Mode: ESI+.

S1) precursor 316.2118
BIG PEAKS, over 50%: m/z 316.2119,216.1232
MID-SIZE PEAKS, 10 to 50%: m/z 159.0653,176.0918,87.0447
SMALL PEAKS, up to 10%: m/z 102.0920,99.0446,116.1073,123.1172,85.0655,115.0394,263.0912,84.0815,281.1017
Likely formula C16H29NO5 ([M+H]+, ion C16H30NO5+). Confidence 0.97. Elutes at 179 s.
Assigned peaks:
- m/z 84.0815 C5H10N+
- m/z 85.0655 C5H9O+
- m/z 87.0447 C4H7O2+
- m/z 99.0446 C5H7O2+
- m/z 102.0920 C5H12NO+
- m/z 115.0394 C5H7O3+
- m/z 116.1073 C6H14NO+
- m/z 123.1172 C9H15+
- m/z 159.0653 C7H11O4+
- m/z 176.0918 C7H14NO4+
- m/z 216.1232 C10H18NO4+
- m/z 316.2119 C16H30NO5+ (precursor)
Possible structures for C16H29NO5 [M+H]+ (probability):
- 0.59 COC(=O)CCC(=O)OCCN1C(C)(C)CC(O)CC1(C)C
- 0.06 C=C(CC(=O)OC)OOCCN1C(C)(C)CC(O)CC1(C)C
- 0.03 COC(=O)CCC(=O)OCCN1C(C)(C)CCC(O)C1(C)C
- 0.32 something else

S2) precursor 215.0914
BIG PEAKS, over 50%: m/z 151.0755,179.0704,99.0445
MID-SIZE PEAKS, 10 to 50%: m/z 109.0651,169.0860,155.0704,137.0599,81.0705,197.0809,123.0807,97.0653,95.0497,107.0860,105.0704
Ion formula C10H15O5+; adduct and structure open. Confidence 1.00. Elutes at 181 s.
Assigned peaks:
- m/z 81.0705 C6H9+
- m/z 95.0497 C6H7O+
- m/z 97.0653 C6H9O+
- m/z 99.0445 C5H7O2+
- m/z 105.0704 C8H9+
- m/z 107.0860 C8H11+
- m/z 109.0651 C7H9O+
- m/z 123.0807 C8H11O+ (C2H4O4 lost)
- m/z 137.0599 C8H9O2+ (C2H6O3 lost)
- m/z 151.0755 C9H11O2+ (CH2O2 + H2O lost)
- m/z 155.0704 C8H11O3+ (C2H4O2 lost)
- m/z 169.0860 C9H13O3+ (CH2O2 lost)
- m/z 179.0704 C10H11O3+ (2 H2O lost)
- m/z 197.0809 C10H13O4+ (H2O lost)

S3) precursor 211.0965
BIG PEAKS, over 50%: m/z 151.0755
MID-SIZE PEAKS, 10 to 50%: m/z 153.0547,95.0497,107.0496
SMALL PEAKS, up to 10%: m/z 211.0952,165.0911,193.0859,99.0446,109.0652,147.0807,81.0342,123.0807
Ion formula C11H15O4+; adduct and structure open. Confidence 1.00. Elutes at 198 s.
Assigned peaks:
- m/z 95.0497 C6H7O+
- m/z 107.0496 C7H7O+
- m/z 151.0755 C9H11O2+ (C2H4O2 lost)
- m/z 153.0547 C8H9O3+ (C3H6O lost)
- m/z 165.0911 C10H13O2+ (CH2O2 lost)
- m/z 193.0859 C11H13O3+ (H2O lost)
- m/z 211.0952 C11H15O4+ (precursor)

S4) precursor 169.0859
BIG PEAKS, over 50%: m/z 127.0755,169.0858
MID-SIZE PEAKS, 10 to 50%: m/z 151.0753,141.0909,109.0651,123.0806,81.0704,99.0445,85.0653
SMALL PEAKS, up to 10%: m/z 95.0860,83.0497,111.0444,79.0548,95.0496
Ion formula C9H13O3+; adduct and structure open. Confidence 1.00. Elutes at 187 s.
Assigned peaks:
- m/z 81.0704 C6H9+ (C3H4O3 lost)
- m/z 83.0497 C5H7O+ (C4H6O2 lost)
- m/z 85.0653 C5H9O+ (C4H4O2 lost)
- m/z 95.0860 C7H11+ (C2H2O3 lost)
- m/z 99.0445 C5H7O2+ (C4H6O lost)
- m/z 109.0651 C7H9O+ (C2H4O2 lost)
- m/z 111.0444 C6H7O2+ (C3H6O lost)
- m/z 123.0806 C8H11O+ (CH2O2 lost)
- m/z 127.0755 C7H11O2+ (C2H2O lost)
- m/z 141.0909 C8H13O2+ (CO lost)
- m/z 151.0753 C9H11O2+ (H2O lost)
- m/z 169.0858 C9H13O3+ (precursor)

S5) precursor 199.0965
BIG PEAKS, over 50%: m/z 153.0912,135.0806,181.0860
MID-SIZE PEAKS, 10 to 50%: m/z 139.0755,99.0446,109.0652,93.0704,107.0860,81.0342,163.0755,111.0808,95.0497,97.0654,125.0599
Likely formula C10H14O4 ([M+H]+, ion C10H15O4+). Confidence 0.85. Elutes at 186 s.
Assigned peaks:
- m/z 81.0342 C5H5O+
- m/z 93.0704 C7H9+
- m/z 95.0497 C6H7O+
- m/z 97.0654 C6H9O+
- m/z 99.0446 C5H7O2+
- m/z 107.0860 C8H11+ (C2H4O4 lost)
- m/z 109.0652 C7H9O+ (C3H6O3 lost)
- m/z 111.0808 C7H11O+ (C3H4O3 lost)
- m/z 125.0599 C7H9O2+ (C3H6O2 lost)
- m/z 135.0806 C9H11O+ (CH2O2 + H2O lost)
- m/z 139.0755 C8H11O2+ (C2H4O2 lost)
- m/z 153.0912 C9H13O2+ (CH2O2 lost)
- m/z 163.0755 C10H11O2+ (2 H2O lost)
- m/z 181.0860 C10H13O3+ (H2O lost)

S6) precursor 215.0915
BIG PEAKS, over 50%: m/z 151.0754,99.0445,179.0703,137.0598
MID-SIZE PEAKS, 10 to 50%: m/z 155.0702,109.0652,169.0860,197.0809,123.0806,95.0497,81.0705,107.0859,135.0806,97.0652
Likely formula C10H14O5 ([M+H]+, ion C10H15O5+). Confidence 0.90. Elutes at 169 s.
Assigned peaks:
- m/z 81.0705 C6H9+
- m/z 95.0497 C6H7O+
- m/z 97.0652 C6H9O+
- m/z 99.0445 C5H7O2+
- m/z 107.0859 C8H11+
- m/z 109.0652 C7H9O+
- m/z 123.0806 C8H11O+ (C2H4O4 lost)
- m/z 135.0806 C9H11O+ (CH4O4 lost)
- m/z 137.0598 C8H9O2+ (C2H6O3 lost)
- m/z 151.0754 C9H11O2+ (CH2O2 + H2O lost)
- m/z 155.0702 C8H11O3+ (C2H4O2 lost)
- m/z 169.0860 C9H13O3+ (CH2O2 lost)
- m/z 179.0703 C10H11O3+ (2 H2O lost)
- m/z 197.0809 C10H13O4+ (H2O lost)

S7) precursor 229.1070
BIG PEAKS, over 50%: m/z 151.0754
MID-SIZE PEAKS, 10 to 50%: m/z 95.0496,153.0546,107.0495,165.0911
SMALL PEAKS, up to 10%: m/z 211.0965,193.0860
Ion formula C11H17O5+; adduct and structure open. Another ion of the same compound would help confirm this. Confidence 0.98. Elutes at 197 s.
Assigned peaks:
- m/z 95.0496 C6H7O+
- m/z 107.0495 C7H7O+
- m/z 151.0754 C9H11O2+ (C2H6O3 lost)
- m/z 153.0546 C8H9O3+ (C3H8O2 lost)
- m/z 165.0911 C10H13O2+ (CH2O2 + H2O lost)
- m/z 193.0860 C11H13O3+ (2 H2O lost)
- m/z 211.0965 C11H15O4+ (H2O lost)

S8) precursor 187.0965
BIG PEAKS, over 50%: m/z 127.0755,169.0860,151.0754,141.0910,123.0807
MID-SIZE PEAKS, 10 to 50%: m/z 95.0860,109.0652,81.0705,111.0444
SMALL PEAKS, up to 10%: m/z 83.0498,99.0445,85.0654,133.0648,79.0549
Level 3: related to the [M+H]+ ion of Hydroxyphenyllactic acid, O=C(O)C(O)Cc1ccc(O)cc1, with +H4 (+4.0313 Da). Likely C9H14O4, observed as [M+H]+. Treat the relationship as a lead only. Elutes at 184 s.
Assigned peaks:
- m/z 79.0549 C6H7+
- m/z 81.0705 C6H9+
- m/z 95.0860 C7H11+ (C2H4O4 lost)
- m/z 109.0652 C7H9O+ (C2H6O3 lost)
- m/z 123.0807 C8H11O+ (CH2O2 + H2O lost)
- m/z 127.0755 C7H11O2+ (C2H4O2 lost)
- m/z 141.0910 C8H13O2+ (CH2O2 lost)
- m/z 151.0754 C9H11O2+ (2 H2O lost)
- m/z 169.0860 C9H13O3+ (H2O lost)

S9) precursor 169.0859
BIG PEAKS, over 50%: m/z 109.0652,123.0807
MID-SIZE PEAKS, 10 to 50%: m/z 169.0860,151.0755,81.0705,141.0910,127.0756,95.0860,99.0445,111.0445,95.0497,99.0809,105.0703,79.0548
Ion formula C9H13O3+; adduct and structure open. Confidence 1.00. Elutes at 199 s.
Assigned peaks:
- m/z 79.0548 C6H7+ (C3H6O3 lost)
- m/z 81.0705 C6H9+ (C3H4O3 lost)
- m/z 95.0497 C6H7O+ (C3H6O2 lost)
- m/z 95.0860 C7H11+ (C2H2O3 lost)
- m/z 99.0445 C5H7O2+ (C4H6O lost)
- m/z 99.0809 C6H11O+ (C3H2O2 lost)
- m/z 105.0703 C8H9+ (CH2O2 + H2O lost)
- m/z 109.0652 C7H9O+ (C2H4O2 lost)
- m/z 111.0445 C6H7O2+ (C3H6O lost)
- m/z 123.0807 C8H11O+ (CH2O2 lost)
- m/z 127.0756 C7H11O2+ (C2H2O lost)
- m/z 141.0910 C8H13O2+ (CO lost)
- m/z 151.0755 C9H11O2+ (H2O lost)
- m/z 169.0860 C9H13O3+ (precursor)

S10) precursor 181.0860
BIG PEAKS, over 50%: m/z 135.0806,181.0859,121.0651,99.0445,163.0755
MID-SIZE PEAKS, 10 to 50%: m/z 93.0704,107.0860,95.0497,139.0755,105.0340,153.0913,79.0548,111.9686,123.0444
Ion formula C10H13O3+; adduct and structure open. Confidence 1.00. Elutes at 179 s.
Assigned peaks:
- m/z 79.0548 C6H7+
- m/z 93.0704 C7H9+ (C3H4O3 lost)
- m/z 95.0497 C6H7O+ (C4H6O2 lost)
- m/z 99.0445 C5H7O2+ (C5H6O lost)
- m/z 105.0340 C7H5O+ (C3H8O2 lost)
- m/z 107.0860 C8H11+ (C2H2O3 lost)
- m/z 121.0651 C8H9O+ (C2H4O2 lost)
- m/z 123.0444 C7H7O2+ (C3H6O lost)
- m/z 135.0806 C9H11O+ (CH2O2 lost)
- m/z 139.0755 C8H11O2+ (C2H2O lost)
- m/z 153.0913 C9H13O2+ (CO lost)
- m/z 163.0755 C10H11O2+ (H2O lost)
- m/z 181.0859 C10H13O3+ (precursor)

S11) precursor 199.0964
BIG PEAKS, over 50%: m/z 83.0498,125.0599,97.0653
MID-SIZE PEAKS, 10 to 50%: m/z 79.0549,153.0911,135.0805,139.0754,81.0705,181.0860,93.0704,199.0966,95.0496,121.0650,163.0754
Ion formula C10H15O4+; adduct and structure open. Confidence 1.00. Elutes at 174 s.
Assigned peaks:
- m/z 79.0549 C6H7+
- m/z 81.0705 C6H9+
- m/z 83.0498 C5H7O+
- m/z 93.0704 C7H9+
- m/z 95.0496 C6H7O+
- m/z 97.0653 C6H9O+
- m/z 121.0650 C8H9O+ (C2H6O3 lost)
- m/z 125.0599 C7H9O2+ (C3H6O2 lost)
- m/z 135.0805 C9H11O+ (CH2O2 + H2O lost)
- m/z 139.0754 C8H11O2+ (C2H4O2 lost)
- m/z 153.0911 C9H13O2+ (CH2O2 lost)
- m/z 163.0754 C10H11O2+ (2 H2O lost)
- m/z 181.0860 C10H13O3+ (H2O lost)
- m/z 199.0966 C10H15O4+ (precursor)

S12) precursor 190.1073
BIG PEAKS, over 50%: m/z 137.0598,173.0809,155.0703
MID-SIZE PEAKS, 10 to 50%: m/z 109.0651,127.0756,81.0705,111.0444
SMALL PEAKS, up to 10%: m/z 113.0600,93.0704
Ion formula C8H16NO4+; adduct and structure open. Confidence 1.00. Elutes at 174 s.
Assigned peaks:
- m/z 81.0705 C6H9+
- m/z 109.0651 C7H9O+ (CH7NO3 lost)
- m/z 111.0444 C6H7O2+ (C2H9NO2 lost)
- m/z 113.0600 C6H9O2+ (C2H7NO2 lost)
- m/z 127.0756 C7H11O2+ (CH5NO2 lost)
- m/z 137.0598 C8H9O2+ (2 H2O + NH3 lost)
- m/z 155.0703 C8H11O3+ (H2O + NH3 lost)
- m/z 173.0809 C8H13O4+ (NH3 lost)

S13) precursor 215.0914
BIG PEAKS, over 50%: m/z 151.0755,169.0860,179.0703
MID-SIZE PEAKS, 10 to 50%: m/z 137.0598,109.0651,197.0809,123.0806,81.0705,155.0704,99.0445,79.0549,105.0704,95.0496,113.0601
Ion formula C10H15O5+; adduct and structure open. Confidence 1.00. Elutes at 175 s.
Assigned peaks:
- m/z 79.0549 C6H7+
- m/z 81.0705 C6H9+
- m/z 95.0496 C6H7O+
- m/z 99.0445 C5H7O2+
- m/z 105.0704 C8H9+
- m/z 109.0651 C7H9O+
- m/z 113.0601 C6H9O2+
- m/z 123.0806 C8H11O+ (C2H4O4 lost)
- m/z 137.0598 C8H9O2+ (C2H6O3 lost)
- m/z 151.0755 C9H11O2+ (CH2O2 + H2O lost)
- m/z 155.0704 C8H11O3+ (C2H4O2 lost)
- m/z 169.0860 C9H13O3+ (CH2O2 lost)
- m/z 179.0703 C10H11O3+ (2 H2O lost)
- m/z 197.0809 C10H13O4+ (H2O lost)

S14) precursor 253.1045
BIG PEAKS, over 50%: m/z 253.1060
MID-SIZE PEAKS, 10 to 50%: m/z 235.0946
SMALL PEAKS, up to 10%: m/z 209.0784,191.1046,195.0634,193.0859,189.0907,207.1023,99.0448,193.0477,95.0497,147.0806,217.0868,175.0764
Likely formula C11H18O5 ([M+Na]+, ion C11H18NaO5+). Confidence 0.98. Elutes at 192 s.
Assigned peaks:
- m/z 95.0497 C6H7O+
- m/z 99.0448 C5H7O2+
- m/z 147.0806 C10H11O+
- m/z 175.0764 C11H11O2+ (H7NaO3 lost)
- m/z 191.1046 C10H16NaO2+ (CH2O3 lost)
- m/z 193.0477 C8H10NaO4+ (C3H8O lost)
- m/z 193.0859 C11H13O3+ (H5NaO2 lost)
- m/z 195.0634 C8H12NaO4+ (C3H6O lost)
- m/z 209.0784 C9H14NaO4+ (C2H4O lost)
- m/z 235.0946 C11H16NaO4+ (H2O lost)
- m/z 253.1060 C11H18NaO5+ (precursor)

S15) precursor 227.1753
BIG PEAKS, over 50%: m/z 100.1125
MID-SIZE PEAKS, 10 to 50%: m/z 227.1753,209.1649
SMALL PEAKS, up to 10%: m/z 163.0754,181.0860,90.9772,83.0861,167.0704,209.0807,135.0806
Ion formula C12H23N2O2+; adduct and structure open. Confidence 1.00. Elutes at 175 s.
Assigned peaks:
- m/z 83.0861 C6H11+
- m/z 100.1125 C6H14N+
- m/z 209.1649 C12H21N2O+ (H2O lost)
- m/z 227.1753 C12H23N2O2+ (precursor)

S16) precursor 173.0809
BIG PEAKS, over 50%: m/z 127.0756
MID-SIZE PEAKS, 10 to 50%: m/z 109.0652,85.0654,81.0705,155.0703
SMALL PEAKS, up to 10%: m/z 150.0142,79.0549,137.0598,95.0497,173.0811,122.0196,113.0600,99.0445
Likely formula C8H12O4 ([M+H]+, ion C8H13O4+). Confidence 0.85. Elutes at 178 s.
Assigned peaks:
- m/z 79.0549 C6H7+ (C2H6O4 lost)
- m/z 81.0705 C6H9+ (C2H4O4 lost)
- m/z 85.0654 C5H9O+ (C3H4O3 lost)
- m/z 95.0497 C6H7O+ (C2H6O3 lost)
- m/z 109.0652 C7H9O+ (CH2O2 + H2O lost)
- m/z 127.0756 C7H11O2+ (CH2O2 lost)
- m/z 137.0598 C8H9O2+ (2 H2O lost)
- m/z 155.0703 C8H11O3+ (H2O lost)
- m/z 173.0811 C8H13O4+ (precursor)

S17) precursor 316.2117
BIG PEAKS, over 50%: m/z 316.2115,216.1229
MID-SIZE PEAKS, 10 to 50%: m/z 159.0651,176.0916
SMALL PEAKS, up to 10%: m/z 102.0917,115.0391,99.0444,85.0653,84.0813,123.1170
Likely formula C16H29NO5 ([M+H]+, ion C16H30NO5+). Confidence 1.00. Elutes at 172 s.
Assigned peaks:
- m/z 84.0813 C5H10N+
- m/z 85.0653 C5H9O+
- m/z 99.0444 C5H7O2+
- m/z 102.0917 C5H12NO+
- m/z 115.0391 C5H7O3+
- m/z 159.0651 C7H11O4+
- m/z 176.0916 C7H14NO4+
- m/z 216.1229 C10H18NO4+
- m/z 316.2115 C16H30NO5+ (precursor)
Possible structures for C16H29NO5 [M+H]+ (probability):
- 0.60 COC(=O)CCC(=O)OCCN1C(C)(C)CC(O)CC1(C)C
- 0.06 C=C(CC(=O)OC)OOCCN1C(C)(C)CC(O)CC1(C)C
- 0.03 COC(=O)CCC(=O)OCCN1C(C)(C)CCC(O)C1(C)C
- 0.31 something else

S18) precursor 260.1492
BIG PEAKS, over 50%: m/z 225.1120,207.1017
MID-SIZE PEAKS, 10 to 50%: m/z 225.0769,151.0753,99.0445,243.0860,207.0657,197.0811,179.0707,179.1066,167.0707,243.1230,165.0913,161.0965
Likely formula C12H18O5 ([M+NH4]+, ion C12H22NO5+). Confidence 0.93. Elutes at 176 s.
Assigned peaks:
- m/z 99.0445 C5H7O2+
- m/z 151.0753 C9H11O2+
- m/z 161.0965 C11H13O+ (CH9NO4 lost)
- m/z 165.0913 C10H13O2+ (C2H9NO3 lost)
- m/z 167.0707 C9H11O3+ (C3H11NO2 lost)
- m/z 179.0707 C10H11O3+ (C2H11NO2 lost)
- m/z 179.1066 C11H15O2+ (CH7NO3 lost)
- m/z 197.0811 C10H13O4+ (C2H9NO lost)
- m/z 207.1017 C12H15O3+ (2 H2O + NH3 lost)
- m/z 225.1120 C12H17O4+ (H2O + NH3 lost)
- m/z 243.1230 C12H19O5+ (NH3 lost)

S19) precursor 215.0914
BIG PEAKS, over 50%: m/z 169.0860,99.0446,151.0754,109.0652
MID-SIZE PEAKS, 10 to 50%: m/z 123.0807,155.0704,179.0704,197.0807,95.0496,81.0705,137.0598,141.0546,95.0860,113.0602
Likely formula C10H14O5 ([M+H]+, ion C10H15O5+). Confidence 0.90. Elutes at 200 s.
Assigned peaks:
- m/z 81.0705 C6H9+
- m/z 95.0496 C6H7O+
- m/z 95.0860 C7H11+
- m/z 99.0446 C5H7O2+
- m/z 109.0652 C7H9O+
- m/z 113.0602 C6H9O2+
- m/z 123.0807 C8H11O+ (C2H4O4 lost)
- m/z 137.0598 C8H9O2+ (C2H6O3 lost)
- m/z 141.0546 C7H9O3+ (C3H6O2 lost)
- m/z 151.0754 C9H11O2+ (CH2O2 + H2O lost)
- m/z 155.0704 C8H11O3+ (C2H4O2 lost)
- m/z 169.0860 C9H13O3+ (CH2O2 lost)
- m/z 179.0704 C10H11O3+ (2 H2O lost)
- m/z 197.0807 C10H13O4+ (H2O lost)

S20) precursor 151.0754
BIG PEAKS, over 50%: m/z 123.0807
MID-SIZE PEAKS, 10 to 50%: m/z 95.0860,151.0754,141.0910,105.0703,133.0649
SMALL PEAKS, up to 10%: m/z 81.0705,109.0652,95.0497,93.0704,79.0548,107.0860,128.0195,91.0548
Ion formula C9H11O2+; adduct and structure open. Confidence 1.00. Elutes at 184 s.
Assigned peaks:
- m/z 79.0548 C6H7+ (C3H4O2 lost)
- m/z 81.0705 C6H9+ (C3H2O2 lost)
- m/z 93.0704 C7H9+ (C2H2O2 lost)
- m/z 95.0497 C6H7O+ (C3H4O lost)
- m/z 95.0860 C7H11+ (C2O2 lost)
- m/z 105.0703 C8H9+ (CH2O2 lost)
- m/z 107.0860 C8H11+ (CO2 lost)
- m/z 109.0652 C7H9O+ (C2H2O lost)
- m/z 123.0807 C8H11O+ (CO lost)
- m/z 133.0649 C9H9O+ (H2O lost)
- m/z 151.0754 C9H11O2+ (precursor)

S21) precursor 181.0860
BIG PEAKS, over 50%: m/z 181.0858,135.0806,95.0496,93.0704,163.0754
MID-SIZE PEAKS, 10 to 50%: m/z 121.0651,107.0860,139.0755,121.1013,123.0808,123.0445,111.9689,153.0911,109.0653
Ion formula C10H13O3+; adduct and structure open. Confidence 1.00. Elutes at 185 s.
Assigned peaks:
- m/z 93.0704 C7H9+ (C3H4O3 lost)
- m/z 95.0496 C6H7O+ (C4H6O2 lost)
- m/z 107.0860 C8H11+ (C2H2O3 lost)
- m/z 109.0653 C7H9O+ (C3H4O2 lost)
- m/z 121.0651 C8H9O+ (C2H4O2 lost)
- m/z 123.0445 C7H7O2+ (C3H6O lost)
- m/z 123.0808 C8H11O+ (C2H2O2 lost)
- m/z 135.0806 C9H11O+ (CH2O2 lost)
- m/z 139.0755 C8H11O2+ (C2H2O lost)
- m/z 153.0911 C9H13O2+ (CO lost)
- m/z 163.0754 C10H11O2+ (H2O lost)
- m/z 181.0858 C10H13O3+ (precursor)

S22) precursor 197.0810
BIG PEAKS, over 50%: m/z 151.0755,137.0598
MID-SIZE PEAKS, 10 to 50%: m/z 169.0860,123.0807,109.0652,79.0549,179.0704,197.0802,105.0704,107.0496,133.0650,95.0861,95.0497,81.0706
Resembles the [M+H]+ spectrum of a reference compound (CC(C(=O)O)=C1CCC2(C)CCC(=O)C(C)C2C1=O, m/z 265.1434); the precursor differs by -C5H8. Formula C10H12O4, [M+H]+. The formula is firmer than the structure. May be an in-source fragment of S18. Elutes at 178 s.
Assigned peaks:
- m/z 79.0549 C6H7+
- m/z 81.0706 C6H9+
- m/z 95.0497 C6H7O+
- m/z 95.0861 C7H11+
- m/z 105.0704 C8H9+ (C2H4O4 lost)
- m/z 107.0496 C7H7O+ (C3H6O3 lost)
- m/z 109.0652 C7H9O+ (C3H4O3 lost)
- m/z 123.0807 C8H11O+ (C2H2O3 lost)
- m/z 133.0650 C9H9O+ (CH2O2 + H2O lost)
- m/z 137.0598 C8H9O2+ (C2H4O2 lost)
- m/z 151.0755 C9H11O2+ (CH2O2 lost)
- m/z 169.0860 C9H13O3+ (CO lost)
- m/z 179.0704 C10H11O3+ (H2O lost)
- m/z 197.0802 C10H13O4+ (precursor)

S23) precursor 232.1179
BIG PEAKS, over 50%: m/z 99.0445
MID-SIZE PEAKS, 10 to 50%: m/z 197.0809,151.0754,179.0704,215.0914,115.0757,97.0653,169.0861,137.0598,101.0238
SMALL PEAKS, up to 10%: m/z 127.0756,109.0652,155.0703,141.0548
Ion formula C10H18NO5+; adduct and structure open. Confidence 1.00. Elutes at 183 s.
Assigned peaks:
- m/z 97.0653 C6H9O+
- m/z 99.0445 C5H7O2+
- m/z 101.0238 C4H5O3+
- m/z 109.0652 C7H9O+
- m/z 115.0757 C6H11O2+
- m/z 127.0756 C7H11O2+
- m/z 137.0598 C8H9O2+ (C2H9NO3 lost)
- m/z 141.0548 C7H9O3+ (C3H9NO2 lost)
- m/z 151.0754 C9H11O2+ (CH7NO3 lost)
- m/z 155.0703 C8H11O3+ (C2H7NO2 lost)
- m/z 169.0861 C9H13O3+ (CH5NO2 lost)
- m/z 179.0704 C10H11O3+ (2 H2O + NH3 lost)
- m/z 197.0809 C10H13O4+ (H2O + NH3 lost)
- m/z 215.0914 C10H15O5+ (NH3 lost)

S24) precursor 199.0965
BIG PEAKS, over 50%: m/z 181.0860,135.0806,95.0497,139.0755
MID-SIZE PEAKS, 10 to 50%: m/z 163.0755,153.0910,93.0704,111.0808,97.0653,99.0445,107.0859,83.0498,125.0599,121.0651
Level 3: related to the [M+H]+ ion of Hydroxyphenyllactic acid, O=C(O)C(O)Cc1ccc(O)cc1, with +CH4 (+16.0313 Da). Formula C10H14O4, [M+H]+. The link is tentative. Elutes at 167 s.
Assigned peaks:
- m/z 93.0704 C7H9+
- m/z 95.0497 C6H7O+
- m/z 97.0653 C6H9O+
- m/z 107.0859 C8H11+ (C2H4O4 lost)
- m/z 111.0808 C7H11O+ (C3H4O3 lost)
- m/z 121.0651 C8H9O+ (C2H6O3 lost)
- m/z 135.0806 C9H11O+ (CH2O2 + H2O lost)
- m/z 139.0755 C8H11O2+ (C2H4O2 lost)
- m/z 153.0910 C9H13O2+ (CH2O2 lost)
- m/z 163.0755 C10H11O2+ (2 H2O lost)
- m/z 181.0860 C10H13O3+ (H2O lost)

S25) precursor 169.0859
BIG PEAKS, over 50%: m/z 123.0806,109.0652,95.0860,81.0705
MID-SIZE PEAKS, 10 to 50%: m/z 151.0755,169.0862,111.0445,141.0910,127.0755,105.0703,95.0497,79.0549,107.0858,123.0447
Ion formula C9H13O3+; adduct and structure open. Confidence 1.00. Elutes at 181 s.
Assigned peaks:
- m/z 79.0549 C6H7+ (C3H6O3 lost)
- m/z 81.0705 C6H9+ (C3H4O3 lost)
- m/z 95.0497 C6H7O+ (C3H6O2 lost)
- m/z 95.0860 C7H11+ (C2H2O3 lost)
- m/z 105.0703 C8H9+ (CH2O2 + H2O lost)
- m/z 107.0858 C8H11+ (CH2O3 lost)
- m/z 109.0652 C7H9O+ (C2H4O2 lost)
- m/z 111.0445 C6H7O2+ (C3H6O lost)
- m/z 123.0447 C7H7O2+ (C2H6O lost)
- m/z 123.0806 C8H11O+ (CH2O2 lost)
- m/z 127.0755 C7H11O2+ (C2H2O lost)
- m/z 141.0910 C8H13O2+ (CO lost)
- m/z 151.0755 C9H11O2+ (H2O lost)
- m/z 169.0862 C9H13O3+ (precursor)

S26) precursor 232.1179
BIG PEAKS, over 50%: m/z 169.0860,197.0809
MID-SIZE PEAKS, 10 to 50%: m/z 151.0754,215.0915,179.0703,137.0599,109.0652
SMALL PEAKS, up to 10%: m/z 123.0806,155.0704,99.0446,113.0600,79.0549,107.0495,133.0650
Ion formula C10H18NO5+; adduct and structure open. Confidence 1.00. Elutes at 176 s.
Assigned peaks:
- m/z 79.0549 C6H7+
- m/z 99.0446 C5H7O2+
- m/z 107.0495 C7H7O+
- m/z 109.0652 C7H9O+
- m/z 113.0600 C6H9O2+
- m/z 123.0806 C8H11O+
- m/z 137.0599 C8H9O2+ (C2H9NO3 lost)
- m/z 151.0754 C9H11O2+ (CH7NO3 lost)
- m/z 155.0704 C8H11O3+ (C2H7NO2 lost)
- m/z 169.0860 C9H13O3+ (CH5NO2 lost)
- m/z 179.0703 C10H11O3+ (2 H2O + NH3 lost)
- m/z 197.0809 C10H13O4+ (H2O + NH3 lost)
- m/z 215.0915 C10H15O5+ (NH3 lost)

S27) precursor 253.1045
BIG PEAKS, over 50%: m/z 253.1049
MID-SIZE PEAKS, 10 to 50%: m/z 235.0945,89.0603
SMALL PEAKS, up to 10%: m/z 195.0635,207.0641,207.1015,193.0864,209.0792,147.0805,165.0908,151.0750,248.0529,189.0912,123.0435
Likely formula C11H18O5 ([M+Na]+, ion C11H18NaO5+). Confidence 0.95. Elutes at 179 s.
Assigned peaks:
- m/z 89.0603 C4H9O2+
- m/z 123.0435 C7H7O2+
- m/z 147.0805 C10H11O+
- m/z 151.0750 C9H11O2+
- m/z 165.0908 C10H13O2+ (CH5NaO3 lost)
- m/z 193.0864 C11H13O3+ (H5NaO2 lost)
- m/z 195.0635 C8H12NaO4+ (C3H6O lost)
- m/z 207.0641 C9H12NaO4+ (C2H6O lost)
- m/z 209.0792 C9H14NaO4+ (C2H4O lost)
- m/z 235.0945 C11H16NaO4+ (H2O lost)
- m/z 253.1049 C11H18NaO5+ (precursor)

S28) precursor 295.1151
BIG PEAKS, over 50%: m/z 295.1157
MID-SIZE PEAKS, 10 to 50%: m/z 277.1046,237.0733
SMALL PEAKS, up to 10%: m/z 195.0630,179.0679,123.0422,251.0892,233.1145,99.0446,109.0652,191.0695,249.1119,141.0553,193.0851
Likely formula C13H20O6 ([M+Na]+, ion C13H20NaO6+). Confidence 0.97. Elutes at 193 s.
Assigned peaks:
- m/z 99.0446 C5H7O2+
- m/z 109.0652 C7H9O+
- m/z 123.0422 C5H8NaO2+
- m/z 141.0553 C7H9O3+
- m/z 179.0679 C8H12NaO3+
- m/z 195.0630 C8H12NaO4+
- m/z 237.0733 C10H14NaO5+ (C3H6O lost)
- m/z 251.0892 C11H16NaO5+ (C2H4O lost)
- m/z 277.1046 C13H18NaO5+ (H2O lost)
- m/z 295.1157 C13H20NaO6+ (precursor)

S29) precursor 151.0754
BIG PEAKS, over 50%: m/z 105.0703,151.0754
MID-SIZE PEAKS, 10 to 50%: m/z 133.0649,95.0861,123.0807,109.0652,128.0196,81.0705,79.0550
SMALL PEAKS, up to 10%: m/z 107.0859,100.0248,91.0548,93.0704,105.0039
Ion formula C9H11O2+; adduct and structure open. Confidence 1.00. Elutes at 171 s.
Assigned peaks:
- m/z 79.0550 C6H7+ (C3H4O2 lost)
- m/z 81.0705 C6H9+ (C3H2O2 lost)
- m/z 91.0548 C7H7+ (C2H4O2 lost)
- m/z 93.0704 C7H9+ (C2H2O2 lost)
- m/z 95.0861 C7H11+ (C2O2 lost)
- m/z 105.0703 C8H9+ (CH2O2 lost)
- m/z 107.0859 C8H11+ (CO2 lost)
- m/z 109.0652 C7H9O+ (C2H2O lost)
- m/z 123.0807 C8H11O+ (CO lost)
- m/z 133.0649 C9H9O+ (H2O lost)
- m/z 151.0754 C9H11O2+ (precursor)

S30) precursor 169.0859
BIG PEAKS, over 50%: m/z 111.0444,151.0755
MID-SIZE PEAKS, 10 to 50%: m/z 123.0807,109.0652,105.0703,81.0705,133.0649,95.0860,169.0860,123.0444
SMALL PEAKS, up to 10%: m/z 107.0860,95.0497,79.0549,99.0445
Ion formula C9H13O3+; adduct and structure open. Confidence 1.00. Elutes at 170 s.
Assigned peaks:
- m/z 79.0549 C6H7+ (C3H6O3 lost)
- m/z 81.0705 C6H9+ (C3H4O3 lost)
- m/z 95.0497 C6H7O+ (C3H6O2 lost)
- m/z 95.0860 C7H11+ (C2H2O3 lost)
- m/z 99.0445 C5H7O2+ (C4H6O lost)
- m/z 105.0703 C8H9+ (CH2O2 + H2O lost)
- m/z 107.0860 C8H11+ (CH2O3 lost)
- m/z 109.0652 C7H9O+ (C2H4O2 lost)
- m/z 111.0444 C6H7O2+ (C3H6O lost)
- m/z 123.0444 C7H7O2+ (C2H6O lost)
- m/z 123.0807 C8H11O+ (CH2O2 lost)
- m/z 133.0649 C9H9O+ (2 H2O lost)
- m/z 151.0755 C9H11O2+ (H2O lost)
- m/z 169.0860 C9H13O3+ (precursor)

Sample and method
Organism listed for the study: Lingulodinium
Instrument: Q Exactive
Method: positive mode
Material: sea spray aerosol (PPL extracted)
Setting: coastal pier, red tide bloom
Study: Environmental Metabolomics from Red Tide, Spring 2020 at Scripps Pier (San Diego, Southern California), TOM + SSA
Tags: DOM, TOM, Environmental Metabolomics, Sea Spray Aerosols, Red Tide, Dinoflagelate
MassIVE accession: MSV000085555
